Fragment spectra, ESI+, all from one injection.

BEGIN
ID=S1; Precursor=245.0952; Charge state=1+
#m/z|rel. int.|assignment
70.0651|1|C4H8N+
101.0501|1|
123.0916|30|C7H11N2+
141.0482|6|C6H9N2S+
156.0714|9|
185.0739|31|C8H13N2OS+ loss of C2H4O2
186.1120|2|C9H16NO3+ loss of CHNS
215.0481|2|C8H11N2O3S+ loss of C2H6
221.9308|2|
245.0952|100|precursor
END
Tentative composition C10H17N2O3S+. (p = 0.61). It comes off at 48 s.

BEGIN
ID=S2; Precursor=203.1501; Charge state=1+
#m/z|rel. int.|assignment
60.0560|28|
72.0809|15|C4H10N+
84.0808|46|C5H10N+
97.0758|8|C5H9N2+
100.0242|4|
114.1025|63|C5H12N3+ loss of C3H7NO2
141.1021|3|
144.1017|100|C7H14NO2+ loss of CH5N3
179.9808|3|
186.1235|11|C8H16N3O2+ loss of NH3
203.1502|49|precursor
END
Likely formula C8H18N4O2 ([M+H]+, ion C8H19N4O2+). (p = 0.98). It comes off at 52 s.
Candidates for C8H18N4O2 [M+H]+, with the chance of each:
N=C(N)NCCCCNCCC(=O)O (in silico), p=0.11
CC(NC(=N)NCCCCN)C(=O)O, p=0.07
COCC(=O)NCCCCNC(=N)N (in silico), p=0.06
something else, p=0.76

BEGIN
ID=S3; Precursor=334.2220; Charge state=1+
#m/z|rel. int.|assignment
60.0810|11|C3H10N+
85.0284|52|C4H5O2+
86.0965|6|C5H12N+
95.0853|5|C7H11+
109.1012|6|C8H13+
113.0589|3|
129.0918|3|
137.0958|10|C9H13O+
148.0037|100|
155.1066|7|C9H15O2+
191.1052|7|
209.1146|93|
239.1279|6|C13H19O4+ loss of C3H13NO2
298.0946|41|
316.1057|42|
334.2217|58|precursor
END
acylcarnitine; CAR 9:0;O2; C16H31NO6; [M+H]+. It comes off at 58 s.

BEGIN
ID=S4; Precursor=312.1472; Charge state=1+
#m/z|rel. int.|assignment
67.0544|6|C5H7+
81.0700|11|C6H9+
91.0541|7|C7H7+
93.0698|5|C7H9+
105.0698|6|C8H9+
107.0853|7|C8H11+
108.0112|3|
109.1012|16|C8H13+
123.1168|6|
126.0218|100|C2H8NO3S+
133.1010|39|
151.1115|32|C10H15O+
276.1260|29|C12H22NO4S+ loss of 2 H2O
294.1361|14|C12H24NO5S+ loss of H2O
END
Likely formula C12H25NO6S ([M+H]+, ion C12H26NO6S+). Likely class: Fatty Acyls. (p = 0.99). It comes off at 65 s.

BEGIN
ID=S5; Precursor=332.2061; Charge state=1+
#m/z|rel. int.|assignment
60.0811|11|C3H10N+
67.0545|5|C5H7+
71.0493|42|C4H7O+
83.0857|3|C6H11+
85.0284|33|C4H5O2+
85.0648|10|C5H9O+
86.0964|11|C5H12N+
87.0446|4|C4H7O2+
87.8837|3|
93.0698|8|C7H9+
111.0802|10|C7H11O+
125.0569|3|
129.0541|6|C6H9O3+
129.0908|20|C7H13O2+
129.0994|3|
135.0798|4|C9H11O+
136.0620|5|
144.1009|4|C7H14NO2+
145.0492|5|C6H9O4+
149.9998|3|
153.0905|8|C9H13O2+
205.9794|3|
213.0753|21|
237.1117|4|C13H17O4+ loss of C3H13NO2
255.1216|9|C13H19O5+ loss of C3H11NO
332.2063|100|precursor
END
acylcarnitine; CAR 9:1;O2; C16H29NO6; [M+H]+. Only the carbons, unsaturation and extra oxygens of the chain are known. It comes off at 67 s.

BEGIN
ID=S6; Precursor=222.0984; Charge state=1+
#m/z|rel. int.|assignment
91.0542|5|
152.0567|4|C5H6N5O+ loss of C4H6O
165.0644|100|C6H7N5O+•
166.0722|14|C6H8N5O+ loss of C3H4O
178.0721|19|C7H8N5O+ loss of C2H4O
204.0883|5|C9H10N5O+ loss of H2O
222.0975|32|precursor
END
Composition C9H12N5O2+; not identified further. Likely class: Pteridines and derivatives. (p = 1.00). It comes off at 72 s.

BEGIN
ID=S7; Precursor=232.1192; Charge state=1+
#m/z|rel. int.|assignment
69.0451|3|
110.0711|80|C5H8N3+
135.0434|4|
136.0616|100|C5H6N5+ loss of C6H8O
173.0706|4|
END
Formula C11H13N5O ([M+H]+), rings plus double bonds: 8. No structure assigned. It comes off at 96 s.

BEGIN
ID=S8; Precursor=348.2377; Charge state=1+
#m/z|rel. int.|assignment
57.0339|4|C3H5O+
60.0812|12|C3H10N+
78.0739|6|
81.0700|6|C6H9+
85.0284|75|C4H5O2+
107.0858|6|C8H11+
109.1009|9|C8H13+
133.1009|33|
136.0616|53|
148.0035|11|
151.1117|32|C10H15O+
162.0197|10|
169.1228|9|C10H17O2+
215.2585|6|
223.1302|10|
228.2213|6|
348.2372|100|precursor
END
Level 3: CAR 10:0;O2 | C17H33NO6 | [M+H]+. It comes off at 115 s.

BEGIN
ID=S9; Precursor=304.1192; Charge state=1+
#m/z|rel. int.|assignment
60.0811|4|C3H10N+
85.0284|25|C4H5O2+
97.1012|10|C7H13+
125.0961|5|C8H13O+
148.0036|100|
227.1277|6|
276.0404|6|
286.1085|22|C11H21NNaO4S+ loss of H2O
294.0501|6|
304.1195|14|precursor
END
Likely formula C11H23NO5S ([M+Na]+, ion C11H23NNaO5S+). Likely class: Fatty Acyls. (p = 0.93). It comes off at 127 s.
Candidates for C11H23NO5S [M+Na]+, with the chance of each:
CCCCCCC(O)CC(=O)NCCS(=O)(=O)O (in silico), p=0.10
something else, p=0.90

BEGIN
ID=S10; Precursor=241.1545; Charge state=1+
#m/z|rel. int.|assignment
70.0654|10|C4H8N+
93.9151|6|
110.0962|11|C7H12N+
127.0328|12|
137.1074|13|C8H13N2+
150.1142|8|
156.1013|8|C8H14NO2+ loss of C4H7NO
162.1267|9|C11H16N+ loss of CH5NO3
168.1379|17|C10H18NO+ loss of C2H3NO2
177.1389|9|C11H17N2+ loss of CH2O2 + H2O
179.1540|25|C11H19N2+ loss of CH2O3
182.1283|26|
195.1487|28|C11H19N2O+ loss of CH2O2
196.1322|11|C11H18NO2+ loss of CH3NO
198.8549|7|
205.1334|9|C12H17N2O+ loss of 2 H2O
214.1436|90|C11H20NO3+ loss of HCN
223.1438|91|C12H19N2O2+ loss of H2O
241.1556|100|precursor
END
Likely formula C12H20N2O3 ([M+H]+, ion C12H21N2O3+). (p = 0.74). It comes off at 137 s.

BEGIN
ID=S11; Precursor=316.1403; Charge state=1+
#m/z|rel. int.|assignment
58.9925|1|
60.0810|3|C3H10N+
70.0653|2|C4H8N+
85.0286|11|C4H5O2+
86.0964|4|C5H12N+
102.0912|13|C5H12NO+
109.1011|6|C8H13+
123.1165|2|
176.0812|3|C9H10N3O+
177.8688|2|
185.1652|2|
187.0500|5|C10H7N2O2+
193.0602|2|C9H9N2O3+
213.0638|2|C10H7N5O+•
217.0718|8|C10H9N4O2+ loss of C5H9NO
229.0719|6|C11H9N4O2+ loss of C4H9NO
239.1269|2|
246.0979|10|C11H12N5O2+ loss of C4H6O
255.1234|6|C14H15N4O+ loss of CH3NO2
256.1733|6|
269.1039|3|C14H13N4O2+ loss of CH5NO
273.1333|2|
281.1028|14|C15H13N4O2+ loss of H2O + NH3
287.1148|6|
289.7112|2|
298.1296|15|C15H16N5O2+ loss of H2O
299.1137|4|C15H15N4O3+ loss of NH3
316.1403|100|precursor
END
Tentative composition C15H18N5O3+. (p = 0.76). It comes off at 141 s.

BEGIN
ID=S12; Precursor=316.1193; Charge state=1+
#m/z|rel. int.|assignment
85.0285|14|C4H5O2+
109.1011|5|C8H13+
137.0963|5|C9H13O+
148.0038|100|C2H7NNaO3S+
298.1084|28|C12H21NNaO4S+ loss of H2O
316.1158|12|precursor
END
Composition C12H23NNaO5S+; not identified further. Another ion of the same compound would help confirm this. (p = 0.94). It comes off at 147 s.

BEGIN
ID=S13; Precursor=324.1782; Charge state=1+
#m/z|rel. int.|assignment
70.0654|4|C4H8N+
107.0103|8|C4H4NaO2+
126.0222|6|
128.0181|3|
144.0647|3|
166.0842|3|
202.0842|17|
245.0909|5|
264.9596|4|
265.1047|100|C12H18NaO5+ loss of C3H9N
294.9818|4|
324.1777|10|precursor
END
Composition C15H27NNaO5+; not identified further. Another ion of the same compound would help confirm this. (p = 0.93). It comes off at 150 s.

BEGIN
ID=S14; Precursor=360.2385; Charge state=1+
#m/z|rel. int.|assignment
60.0812|12|C3H10N+
67.0542|4|C5H7+
69.0704|5|C5H9+
70.0655|23|C4H8N+
85.0285|18|C4H5O2+
93.0697|7|C7H9+
95.0854|10|C7H11+
121.1011|18|
139.1114|21|C9H15O+
144.1026|5|C7H14NO2+
213.0762|6|
215.9073|5|
217.1340|5|
283.1538|8|C15H23O5+ loss of C3H11NO
360.2376|100|precursor
END
Fragments are those of a acylcarnitine. Mass fits CAR 11:1;O2, C18H33NO6, as [M+H]+. The places of the oxygens and of any double bond are not determined. It comes off at 156 s.

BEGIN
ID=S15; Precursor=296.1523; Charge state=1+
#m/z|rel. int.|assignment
69.0701|10|C5H9+
93.0698|5|C7H9+
97.0647|4|C6H9O+
107.0854|6|C8H11+
126.0218|100|C2H8NO3S+
135.1166|15|
153.1273|9|C10H17O+
278.1418|20|C12H24NO4S+ loss of H2O
END
Likely formula C12H25NO5S ([M+H]+, ion C12H26NO5S+). (p = 0.98). It comes off at 161 s.

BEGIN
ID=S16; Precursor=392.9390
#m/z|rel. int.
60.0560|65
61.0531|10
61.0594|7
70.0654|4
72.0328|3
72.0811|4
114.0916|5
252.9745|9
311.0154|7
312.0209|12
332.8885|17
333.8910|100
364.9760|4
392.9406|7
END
No annotation. It comes off at 165 s.

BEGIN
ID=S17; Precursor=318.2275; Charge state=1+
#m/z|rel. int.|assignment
60.0812|12|C3H10N+
69.0701|4|
85.0285|100|C4H5O2+
88.0758|5|C4H10NO+
139.1118|11|C9H15O+
148.0037|89|
241.1431|17|C13H21O4+ loss of C3H11NO
300.1237|27|
318.2271|59|precursor
END
Lipid: CAR 9:0;O (C16H31NO5, [M+H]+). It comes off at 166 s.

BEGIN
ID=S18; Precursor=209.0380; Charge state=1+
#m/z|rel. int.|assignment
114.0372|24|
138.0371|12|C7H8NS+ loss of C2HNO2
147.0552|8|C8H7N2O+ loss of CH2OS
164.0163|12|C8H6NOS+ loss of CH3NO
181.0429|100|C8H9N2OS+ loss of CO
209.0378|44|precursor
END
Best formula C9H8N2O2S as [M+H]+; not identified further. It comes off at 175 s.

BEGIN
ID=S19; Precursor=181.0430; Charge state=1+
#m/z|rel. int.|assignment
55.0546|5|C4H7+
58.0655|2|
72.0810|10|
80.0497|5|C5H6N+
81.0702|3|C6H9+ loss of C2N2OS
83.0493|24|C5H7O+ loss of C3H2N2S
93.0697|2|C7H9+ loss of CN2OS
95.0854|5|
97.0651|2|
97.0761|2|
98.0596|4|
107.0853|3|
114.0372|49|C5H8NS+ loss of C3HNO
121.1009|6|
122.0598|7|C7H8NO+ loss of CHNS
123.0803|3|
135.1165|3|
136.0760|3|
138.0370|31|C7H8NS+ loss of HNCO
140.0375|21|
145.1010|3|
147.0555|23|C8H7N2O+ loss of H2S
163.1116|8|
164.0164|25|C8H6NOS+ loss of NH3
181.0428|100|precursor
END
Composition C8H9N2OS+; not identified further. (p = 0.94). It comes off at 175 s.

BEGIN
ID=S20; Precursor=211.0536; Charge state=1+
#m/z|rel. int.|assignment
82.0652|3|
116.0528|14|
140.0527|6|C7H10NS+ loss of C2HNO2
149.0709|5|C8H9N2O+ loss of CH2OS
166.0320|23|C8H8NOS+ loss of CH3NO
183.0586|100|C8H11N2OS+ loss of CO
184.0425|4|C8H10NO2S+ loss of HCN
211.0534|71|precursor
END
Composition C9H11N2O2S+; not identified further. (p = 0.99). It comes off at 180 s.

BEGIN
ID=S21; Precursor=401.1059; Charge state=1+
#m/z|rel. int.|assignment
70.0655|7|C4H8N+
72.0810|3|
86.0963|18|C5H12N+
101.0712|3|
124.0869|4|C6H10N3+
127.0323|100|C5H7N2S+
128.0401|7|
147.8368|4|
156.0593|9|C6H10N3S+
168.0766|56|C7H10N3O2+
170.0927|12|C7H12N3O2+
175.1192|6|C6H15N4O2+
201.0571|11|C9H13O3S+
202.0646|22|C7H12N3O2S+
209.8987|3|
234.0365|9|C7H12N3O2S2+
280.9048|3|
401.1043|44|precursor
END
Likely formula C14H20N6O4S2 ([M+H]+, ion C14H21N6O4S2+). (p = 0.93). It comes off at 186 s.
Candidates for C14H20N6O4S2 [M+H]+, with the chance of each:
ovothiol A disulfide, Cn1cnc(SSc2ncn(C)c2CC(N)C(=O)O)c1CC(N)C(=O)O, p=0.44
Cn1cnc(CC(N)C(=O)O)c1SSc1c(CC(N)C(=O)O)ncn1C, p=0.14
something else, p=0.42

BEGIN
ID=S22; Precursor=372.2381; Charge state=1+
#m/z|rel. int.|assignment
60.0811|12|C3H10N+
67.0544|4|C5H7+
71.0494|31|C4H7O+
79.0544|4|C6H7+
81.0700|12|C6H9+
85.0286|12|C4H5O2+
86.0964|4|C5H12N+
91.0537|2|C7H7+
105.0693|3|C8H9+
107.0490|3|C7H7O+
112.1119|8|C7H14N+
121.1013|2|
123.0803|3|C8H11O+
123.1167|10|
133.1007|7|
144.1019|5|C7H14NO2+
151.1114|6|C10H15O+
169.1220|51|C10H17O2+
193.1218|8|C12H17O2+
211.1327|8|C12H19O3+
213.0745|2|
261.1553|2|
295.1536|7|C16H23O5+ loss of C3H11NO
313.1640|2|C16H25O6+ loss of C3H9N
343.1764|2|
372.2375|100|precursor
END
Composition C19H34NO6+; not identified further. Likely class: Fatty Acyls. (p = 0.94). It comes off at 189 s.

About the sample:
Source given for the study: environmental samples
Acquired on: Q Exactive
Run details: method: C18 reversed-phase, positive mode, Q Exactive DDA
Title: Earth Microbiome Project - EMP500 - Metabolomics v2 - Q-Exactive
